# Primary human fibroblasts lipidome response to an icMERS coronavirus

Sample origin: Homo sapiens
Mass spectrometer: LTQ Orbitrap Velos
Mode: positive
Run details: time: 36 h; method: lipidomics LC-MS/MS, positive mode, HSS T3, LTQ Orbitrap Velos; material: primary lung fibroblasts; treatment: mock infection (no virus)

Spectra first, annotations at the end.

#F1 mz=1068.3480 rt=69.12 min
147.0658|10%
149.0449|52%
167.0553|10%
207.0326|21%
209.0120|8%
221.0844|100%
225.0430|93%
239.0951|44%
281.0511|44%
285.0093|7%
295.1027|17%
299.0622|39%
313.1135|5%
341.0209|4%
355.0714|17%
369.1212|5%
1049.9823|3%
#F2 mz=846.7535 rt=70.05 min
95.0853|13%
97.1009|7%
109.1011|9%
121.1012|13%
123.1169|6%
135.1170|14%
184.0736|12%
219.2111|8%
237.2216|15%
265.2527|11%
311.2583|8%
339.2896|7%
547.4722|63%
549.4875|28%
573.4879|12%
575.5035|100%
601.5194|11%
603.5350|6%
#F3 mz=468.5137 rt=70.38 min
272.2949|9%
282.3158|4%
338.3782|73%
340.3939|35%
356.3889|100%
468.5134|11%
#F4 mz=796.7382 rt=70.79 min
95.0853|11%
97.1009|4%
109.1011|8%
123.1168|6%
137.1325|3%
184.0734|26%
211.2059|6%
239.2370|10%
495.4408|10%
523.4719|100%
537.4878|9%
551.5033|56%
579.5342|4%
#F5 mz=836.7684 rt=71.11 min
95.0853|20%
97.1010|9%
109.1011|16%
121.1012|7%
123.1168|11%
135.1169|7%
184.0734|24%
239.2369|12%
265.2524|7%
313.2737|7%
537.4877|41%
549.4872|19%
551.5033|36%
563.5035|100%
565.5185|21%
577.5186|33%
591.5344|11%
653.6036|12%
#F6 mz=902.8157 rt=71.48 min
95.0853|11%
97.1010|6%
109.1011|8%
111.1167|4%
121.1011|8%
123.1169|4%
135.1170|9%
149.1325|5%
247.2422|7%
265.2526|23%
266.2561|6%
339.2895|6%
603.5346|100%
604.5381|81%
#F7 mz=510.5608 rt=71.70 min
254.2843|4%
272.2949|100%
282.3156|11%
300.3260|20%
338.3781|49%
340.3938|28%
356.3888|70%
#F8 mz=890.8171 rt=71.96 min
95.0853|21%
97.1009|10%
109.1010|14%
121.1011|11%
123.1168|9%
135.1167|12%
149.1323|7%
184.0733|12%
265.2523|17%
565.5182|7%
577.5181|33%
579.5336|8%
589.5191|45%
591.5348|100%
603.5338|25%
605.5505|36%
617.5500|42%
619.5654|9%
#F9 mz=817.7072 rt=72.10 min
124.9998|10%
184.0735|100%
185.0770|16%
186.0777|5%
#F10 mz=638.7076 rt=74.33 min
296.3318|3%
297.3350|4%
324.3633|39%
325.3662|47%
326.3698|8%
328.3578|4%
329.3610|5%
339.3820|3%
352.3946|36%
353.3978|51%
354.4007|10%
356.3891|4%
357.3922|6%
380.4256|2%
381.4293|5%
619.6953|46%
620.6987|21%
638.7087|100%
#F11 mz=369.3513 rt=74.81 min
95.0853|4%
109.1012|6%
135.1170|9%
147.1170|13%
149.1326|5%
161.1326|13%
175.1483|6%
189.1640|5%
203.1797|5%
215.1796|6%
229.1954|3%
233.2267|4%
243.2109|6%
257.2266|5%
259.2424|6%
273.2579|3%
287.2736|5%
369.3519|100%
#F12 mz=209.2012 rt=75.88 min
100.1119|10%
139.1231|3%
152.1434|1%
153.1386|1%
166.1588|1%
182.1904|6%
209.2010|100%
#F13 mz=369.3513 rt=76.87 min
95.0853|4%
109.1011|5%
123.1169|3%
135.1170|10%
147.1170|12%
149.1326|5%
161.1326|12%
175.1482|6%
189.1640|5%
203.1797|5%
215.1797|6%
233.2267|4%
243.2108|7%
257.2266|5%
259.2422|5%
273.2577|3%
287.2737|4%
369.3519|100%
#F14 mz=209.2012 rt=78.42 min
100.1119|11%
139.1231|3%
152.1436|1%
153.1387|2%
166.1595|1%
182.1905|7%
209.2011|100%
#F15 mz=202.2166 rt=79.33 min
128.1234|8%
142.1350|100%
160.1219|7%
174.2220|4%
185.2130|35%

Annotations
F1 (1068.3480): Not annotated.
F2 (846.7535): Lipid: TG 50:3 (C53H96O6, [M+NH4]+).
Annotated peaks: 95.0853 C7H11+; 97.1009 C7H13+; 109.1011 C8H13+; 121.1012 C9H13+; 123.1169 C9H15+; 135.1170 C10H15+; 219.2111 C16H27+; 237.2216 C16H29O+; 265.2527 C18H33O+; 311.2583 C19H35O3+; 339.2896 C21H39O3+; 547.4722 C35H63O4+; 549.4875 C35H65O4+; 573.4879 C37H65O4+; 575.5035 C37H67O4+; 601.5194 C39H69O4+; 603.5350 C39H71O4+
F3 (468.5137): Likely formula C31H66NO ([M]+, ion C31H66NO+). Confidence 0.84.
Annotated peaks: 272.2949 C17H38NO+; 338.3782 C23H48N+; 340.3939 C23H50N+; 356.3889 C23H50NO+; 468.5134 C31H66NO+ precursor
F4 (796.7382): Level 3: TG 46:0 | C49H94O6 | [M+NH4]+.
Annotated peaks: 95.0853 C7H11+; 109.1011 C8H13+; 123.1168 C9H15+; 211.2059 C14H27O+; 239.2370 C16H31O+; 495.4408 C31H59O4+; 523.4719 C33H63O4+; 537.4878 C34H65O4+; 551.5033 C35H67O4+; 579.5342 C37H71O4+
F5 (836.7684): [M+NH4]+ of TG 49:1, C52H98O6 (rule-based lipid annotation).
Annotated peaks: 95.0853 C7H11+; 97.1010 C7H13+; 109.1011 C8H13+; 121.1012 C9H13+; 123.1168 C9H15+; 135.1169 C10H15+; 239.2369 C16H31O+; 265.2524 C18H33O+; 313.2737 C19H37O3+; 537.4877 C34H65O4+; 549.4872 C35H65O4+; 551.5033 C35H67O4+; 563.5035 C36H67O4+; 565.5185 C36H69O4+; 577.5186 C37H69O4+; 591.5344 C38H71O4+
F6 (902.8157): triacylglycerol; TG 54:3; C57H104O6; [M+NH4]+.
Annotated peaks: 95.0853 C7H11+; 97.1010 C7H13+; 109.1011 C8H13+; 121.1011 C9H13+; 135.1170 C10H15+; 149.1325 C11H17+; 247.2422 C18H31+; 265.2526 C18H33O+; 339.2895 C21H39O3+; 603.5346 C39H71O4+
F7 (510.5608): Likely formula C34H72NO ([M]+, ion C34H72NO+).
Structure candidates for C34H72NO [M]+, most likely first: CCCCCCCCCCCCCCCCC[N+](CCO)(CCCC)CCCCCCCCCCC (in silico) 0.14; other 0.86
Annotated peaks: 272.2949 C17H38NO+; 282.3156 C19H40N+; 300.3260 C19H42NO+; 338.3781 C23H48N+; 340.3938 C23H50N+; 356.3888 C23H50NO+
F8 (890.8171): Level 3: TG 53:2 | C56H104O6 | [M+NH4]+.
Annotated peaks: 95.0853 C7H11+; 97.1009 C7H13+; 109.1010 C8H13+; 121.1011 C9H13+; 123.1168 C9H15+; 135.1167 C10H15+; 149.1323 C11H17+; 265.2523 C18H33O+; 565.5182 C36H69O4+; 577.5181 C37H69O4+; 579.5336 C37H71O4+; 589.5191 C38H69O4+; 591.5348 C38H71O4+; 603.5338 C39H71O4+; 605.5505 C39H73O4+; 617.5500 C40H73O4+; 619.5654 C40H75O4+
F9 (817.7072): Unassigned.
F10 (638.7076): No annotation.
F11 (369.3513): Ion formula C27H45+; adduct and structure open. Likely class: Steroids and steroid derivatives.
Annotated peaks: 95.0853 C7H11+; 109.1012 C8H13+; 135.1170 C10H15+; 147.1170 C11H15+; 149.1326 C11H17+; 161.1326 C12H17+; 175.1483 C13H19+; 189.1640 C14H21+; 203.1797 C15H23+; 215.1796 C16H23+; 229.1954 C17H25+; 233.2267 C17H29+; 243.2109 C18H27+; 257.2266 C19H29+; 259.2424 C19H31+; 273.2579 C20H33+; 287.2736 C21H35+; 369.3519 C27H45+ precursor
F12 (209.2012): Likely formula C13H24N2 ([M+H]+, ion C13H25N2+). Confidence 0.82.
Annotated peaks: 100.1119 C6H14N+; 139.1231 C8H15N2+; 152.1434 C10H18N+; 153.1386 C9H17N2+; 166.1588 C11H20N+; 182.1904 C12H24N+; 209.2010 C13H25N2+ precursor
F13 (369.3513): Ion formula C27H45+; adduct and structure open. Likely class: Steroids and steroid derivatives.
Annotated peaks: 95.0853 C7H11+; 109.1011 C8H13+; 123.1169 C9H15+; 135.1170 C10H15+; 147.1170 C11H15+; 149.1326 C11H17+; 161.1326 C12H17+; 175.1482 C13H19+; 189.1640 C14H21+; 203.1797 C15H23+; 215.1797 C16H23+; 233.2267 C17H29+; 243.2108 C18H27+; 257.2266 C19H29+; 259.2422 C19H31+; 273.2577 C20H33+; 287.2737 C21H35+; 369.3519 C27H45+ precursor
F14 (209.2012): Likely formula C13H24N2 ([M+H]+, ion C13H25N2+). Confidence 0.82.
Annotated peaks: 100.1119 C6H14N+; 139.1231 C8H15N2+; 152.1436 C10H18N+; 153.1387 C9H17N2+; 166.1595 C11H20N+; 182.1905 C12H24N+; 209.2011 C13H25N2+ precursor
F15 (202.2166): Ion formula C12H28NO+; adduct and structure open. Confidence 0.91.
